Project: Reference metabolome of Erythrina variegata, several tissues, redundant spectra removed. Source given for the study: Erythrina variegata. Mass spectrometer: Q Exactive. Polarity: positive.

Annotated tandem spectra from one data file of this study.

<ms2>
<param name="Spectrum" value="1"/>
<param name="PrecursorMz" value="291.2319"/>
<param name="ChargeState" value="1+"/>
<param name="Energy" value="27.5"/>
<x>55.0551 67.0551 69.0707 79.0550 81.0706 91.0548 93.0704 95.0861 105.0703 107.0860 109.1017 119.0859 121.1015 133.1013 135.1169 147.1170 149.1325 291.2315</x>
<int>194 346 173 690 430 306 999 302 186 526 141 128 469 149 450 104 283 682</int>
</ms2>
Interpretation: Composition C19H31O2+; not identified further.

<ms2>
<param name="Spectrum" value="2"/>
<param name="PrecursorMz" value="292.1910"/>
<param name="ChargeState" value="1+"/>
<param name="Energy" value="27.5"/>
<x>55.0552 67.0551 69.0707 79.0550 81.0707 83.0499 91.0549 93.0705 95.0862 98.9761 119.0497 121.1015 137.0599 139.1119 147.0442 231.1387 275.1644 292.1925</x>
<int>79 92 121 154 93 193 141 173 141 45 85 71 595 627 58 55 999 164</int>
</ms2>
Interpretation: Fragments: 275.1644 C17H23O3+, 139.1119 C9H15O+. Composition C17H26NO3+; not identified further.

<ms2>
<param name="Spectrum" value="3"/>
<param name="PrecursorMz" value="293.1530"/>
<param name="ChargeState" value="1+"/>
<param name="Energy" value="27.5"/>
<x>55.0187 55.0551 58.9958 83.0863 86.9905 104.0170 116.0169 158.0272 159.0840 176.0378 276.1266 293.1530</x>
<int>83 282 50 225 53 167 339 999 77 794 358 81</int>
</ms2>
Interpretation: Main product ions: 276.1266 C12H22NO4S+, 176.0378 C6H10NO3S+, 158.0272 C6H8NO2S+, 116.0169 C4H6NOS+, 83.0863 C6H11+, 55.0551 C4H7+. C12H25N2O4S+; most likely C12H21NO4S as [M+NH4]+. No structure assigned.

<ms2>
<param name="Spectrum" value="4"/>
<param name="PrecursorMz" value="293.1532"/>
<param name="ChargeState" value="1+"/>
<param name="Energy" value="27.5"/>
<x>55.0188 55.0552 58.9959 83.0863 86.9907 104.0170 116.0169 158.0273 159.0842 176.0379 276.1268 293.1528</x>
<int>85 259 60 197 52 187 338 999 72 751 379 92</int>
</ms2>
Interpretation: C12H25N2O4S+; most likely C12H21NO4S as [M+NH4]+. No structure assigned.

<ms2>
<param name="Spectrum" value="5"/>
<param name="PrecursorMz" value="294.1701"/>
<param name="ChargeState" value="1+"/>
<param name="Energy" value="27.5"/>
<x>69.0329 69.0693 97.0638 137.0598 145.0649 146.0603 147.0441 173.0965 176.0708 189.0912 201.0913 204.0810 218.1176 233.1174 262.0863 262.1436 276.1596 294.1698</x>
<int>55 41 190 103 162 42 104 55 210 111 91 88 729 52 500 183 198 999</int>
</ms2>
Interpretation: Composition C16H24NO4+; not identified further.

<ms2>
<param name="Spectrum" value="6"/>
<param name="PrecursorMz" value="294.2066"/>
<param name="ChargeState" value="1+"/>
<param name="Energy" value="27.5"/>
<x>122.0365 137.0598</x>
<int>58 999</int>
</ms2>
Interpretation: Composition C17H28NO3+; not identified further. Likely class: Phenols.

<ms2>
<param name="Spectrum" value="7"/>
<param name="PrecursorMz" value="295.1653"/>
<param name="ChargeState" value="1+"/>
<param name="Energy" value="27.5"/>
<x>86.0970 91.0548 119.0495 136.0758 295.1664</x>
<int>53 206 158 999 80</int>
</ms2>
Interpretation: [M+H]+ of C15H22N2O4: H-Tyr-Leu-OH, CC(C)CC(NC(=O)C(N)Cc1ccc(O)cc1)C(=O)O, or an isomer much like it.
Chance of each structure for C15H22N2O4 [M+H]+: H-Tyr-Leu-OH, CC(C)CC(NC(=O)C(N)Cc1ccc(O)cc1)C(=O)O (0.40); H-Tyr-Ile-OH, CCC(C)C(NC(=O)C(N)Cc1ccc(O)cc1)C(=O)O (0.09); none of these (0.51)

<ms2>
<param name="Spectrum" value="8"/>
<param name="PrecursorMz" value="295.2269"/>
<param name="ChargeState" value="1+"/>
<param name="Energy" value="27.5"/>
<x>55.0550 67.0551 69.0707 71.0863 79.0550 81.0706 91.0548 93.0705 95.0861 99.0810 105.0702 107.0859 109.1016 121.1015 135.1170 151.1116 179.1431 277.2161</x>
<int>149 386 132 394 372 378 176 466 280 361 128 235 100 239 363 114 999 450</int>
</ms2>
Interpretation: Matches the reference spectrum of FA 18:3;O: C18H30O3, ion [M+H]+. Only the carbons, unsaturation and extra oxygens of the chain are known.

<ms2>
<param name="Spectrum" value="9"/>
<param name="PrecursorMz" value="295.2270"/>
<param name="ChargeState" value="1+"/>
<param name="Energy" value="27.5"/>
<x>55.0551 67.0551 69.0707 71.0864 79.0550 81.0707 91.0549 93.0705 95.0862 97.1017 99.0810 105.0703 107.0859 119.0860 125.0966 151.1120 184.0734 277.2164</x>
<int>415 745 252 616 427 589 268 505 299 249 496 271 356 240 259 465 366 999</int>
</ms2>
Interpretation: Fragment formulas: 277.2164 C18H29O2+, 81.0707 C6H9+, 71.0864 C5H11+, 67.0551 C5H7+. Lipid FA 18:3;O (C18H30O3, [M+H]+), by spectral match.

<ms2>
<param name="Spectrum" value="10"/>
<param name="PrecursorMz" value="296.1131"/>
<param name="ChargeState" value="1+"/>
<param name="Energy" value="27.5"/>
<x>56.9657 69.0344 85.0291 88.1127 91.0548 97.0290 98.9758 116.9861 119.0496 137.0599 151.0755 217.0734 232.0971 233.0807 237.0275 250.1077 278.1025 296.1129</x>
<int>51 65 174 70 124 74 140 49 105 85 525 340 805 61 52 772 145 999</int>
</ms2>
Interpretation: C14H18NO6+; most likely C14H17NO6 as [M+H]+. No structure assigned.

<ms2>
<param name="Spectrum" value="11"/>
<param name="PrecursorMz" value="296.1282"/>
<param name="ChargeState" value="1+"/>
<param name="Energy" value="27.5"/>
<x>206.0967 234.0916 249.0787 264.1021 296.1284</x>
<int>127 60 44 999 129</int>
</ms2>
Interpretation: C18H18NO3+; most likely C18H17NO3 as [M+H]+. No structure assigned.

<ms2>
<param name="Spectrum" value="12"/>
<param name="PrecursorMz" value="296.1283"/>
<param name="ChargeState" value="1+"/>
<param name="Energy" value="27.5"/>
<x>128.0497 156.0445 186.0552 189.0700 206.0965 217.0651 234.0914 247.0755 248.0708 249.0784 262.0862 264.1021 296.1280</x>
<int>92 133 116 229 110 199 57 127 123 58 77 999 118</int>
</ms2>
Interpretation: Fragments: 264.1021 C17H14NO2+, 217.0651 C16H9O+, 189.0700 C15H9+, 156.0445 C10H6NO+. C18H18NO3+; most likely C18H17NO3 as [M+H]+. No structure assigned.
Chance of each structure for C18H17NO3 [M+H]+: COC1C=CC=C2c3c4c(cc5c3=C(CC21)NCC=5)OCO4 (in silico) (0.10); COC1C=CC2=CCN3C=Cc4cc5c(cc4C23C1)OCO5 (in silico) (0.07); none of these (0.83)

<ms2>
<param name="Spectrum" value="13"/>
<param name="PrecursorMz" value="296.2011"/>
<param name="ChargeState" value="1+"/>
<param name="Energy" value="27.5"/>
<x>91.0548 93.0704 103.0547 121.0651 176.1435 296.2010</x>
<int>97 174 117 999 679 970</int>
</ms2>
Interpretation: Composition C20H26NO+; not identified further.

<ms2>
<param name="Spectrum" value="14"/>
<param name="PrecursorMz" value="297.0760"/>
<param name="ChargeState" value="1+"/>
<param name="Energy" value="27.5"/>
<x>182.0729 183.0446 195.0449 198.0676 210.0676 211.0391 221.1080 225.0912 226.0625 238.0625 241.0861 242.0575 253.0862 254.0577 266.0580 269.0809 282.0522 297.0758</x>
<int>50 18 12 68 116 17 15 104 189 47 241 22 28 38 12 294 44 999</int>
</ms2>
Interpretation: Fragments: 269.0809 C16H13O4+, 253.0862 C16H13O3+, 241.0861 C15H13O3+, 225.0912 C15H13O2+, 211.0391 C13H7O3+, 183.0446 C12H7O2+. C17H13O5+; most likely C17H12O5 as [M+H]+. No structure assigned.
Chance of each structure for C17H12O5 [M+H]+: Coumestrol dimethyl ether, COc1ccc2c(c1)oc(=O)c1c3ccc(OC)cc3oc21 (0.21); 3,8-dimethoxy-[1]benzofuro[3,2-c]chromen-6-one, COc1ccc2c(c1)oc(=O)c1c3cc(OC)ccc3oc21 (0.18); none of these (0.61)

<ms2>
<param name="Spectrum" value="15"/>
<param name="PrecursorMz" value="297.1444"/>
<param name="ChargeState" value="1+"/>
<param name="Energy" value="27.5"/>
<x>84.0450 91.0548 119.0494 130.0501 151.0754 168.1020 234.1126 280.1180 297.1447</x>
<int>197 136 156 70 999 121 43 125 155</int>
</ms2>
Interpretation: C14H21N2O5+; most likely C14H20N2O5 as [M+H]+. No structure assigned. Likely class: Carboxylic acids and derivatives.
Chance of each structure for C14H20N2O5 [M+H]+: COc1cc(CCNC(=O)CCC(N)C(=O)O)ccc1O (in silico) (0.13); COc1cc(CCNC(CCC(N)=O)C(=O)O)ccc1O (in silico) (0.10); none of these (0.77)

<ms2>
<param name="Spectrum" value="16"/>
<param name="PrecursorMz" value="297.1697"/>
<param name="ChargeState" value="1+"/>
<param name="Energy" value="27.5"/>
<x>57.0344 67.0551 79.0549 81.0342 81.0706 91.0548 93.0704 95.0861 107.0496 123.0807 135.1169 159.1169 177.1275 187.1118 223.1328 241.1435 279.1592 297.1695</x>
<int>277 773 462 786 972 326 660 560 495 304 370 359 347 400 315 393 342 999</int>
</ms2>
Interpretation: Fragments: 107.0496 C7H7O+, 95.0861 C7H11+, 93.0704 C7H9+, 81.0706 C6H9+, 81.0342 C5H5O+, 67.0551 C5H7+. Composition C16H25O5+; not identified further.

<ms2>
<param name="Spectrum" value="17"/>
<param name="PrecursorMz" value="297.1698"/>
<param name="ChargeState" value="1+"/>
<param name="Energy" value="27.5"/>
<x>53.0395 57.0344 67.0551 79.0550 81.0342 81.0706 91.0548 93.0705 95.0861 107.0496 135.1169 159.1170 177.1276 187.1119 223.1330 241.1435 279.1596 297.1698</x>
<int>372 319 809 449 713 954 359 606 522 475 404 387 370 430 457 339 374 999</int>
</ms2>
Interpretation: Composition C16H25O5+; not identified further.

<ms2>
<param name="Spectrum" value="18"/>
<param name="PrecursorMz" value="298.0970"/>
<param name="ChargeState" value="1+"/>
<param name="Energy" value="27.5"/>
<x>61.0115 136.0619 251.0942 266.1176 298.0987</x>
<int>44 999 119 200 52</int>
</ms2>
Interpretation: Fragments: 136.0619 C5H6N5+, 61.0115 C2H5S+. [M+H]+ of 5'-methylthioadenosine (C11H15N5O3S); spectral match. CSCC1OC(n2cnc3c(N)ncnc32)C(O)C1O

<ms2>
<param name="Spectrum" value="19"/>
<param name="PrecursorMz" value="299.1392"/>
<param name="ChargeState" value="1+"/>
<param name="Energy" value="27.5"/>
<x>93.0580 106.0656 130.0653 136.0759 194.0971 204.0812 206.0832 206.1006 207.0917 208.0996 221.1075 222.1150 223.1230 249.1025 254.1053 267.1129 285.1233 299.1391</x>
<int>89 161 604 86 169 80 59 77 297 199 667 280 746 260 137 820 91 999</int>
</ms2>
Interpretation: Fragment formulas: 267.1129 C16H15N2O2+, 223.1230 C15H15N2+, 221.1075 C15H13N2+. C17H19N2O3+; most likely C17H18N2O3 as [M+H]+. No structure assigned.

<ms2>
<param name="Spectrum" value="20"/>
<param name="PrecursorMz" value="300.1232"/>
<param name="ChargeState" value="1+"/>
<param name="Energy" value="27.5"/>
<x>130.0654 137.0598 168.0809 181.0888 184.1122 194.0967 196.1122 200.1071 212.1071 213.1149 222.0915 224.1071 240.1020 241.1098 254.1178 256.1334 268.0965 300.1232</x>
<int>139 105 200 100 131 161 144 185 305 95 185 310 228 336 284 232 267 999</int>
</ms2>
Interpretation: Composition C17H18NO4+; not identified further.
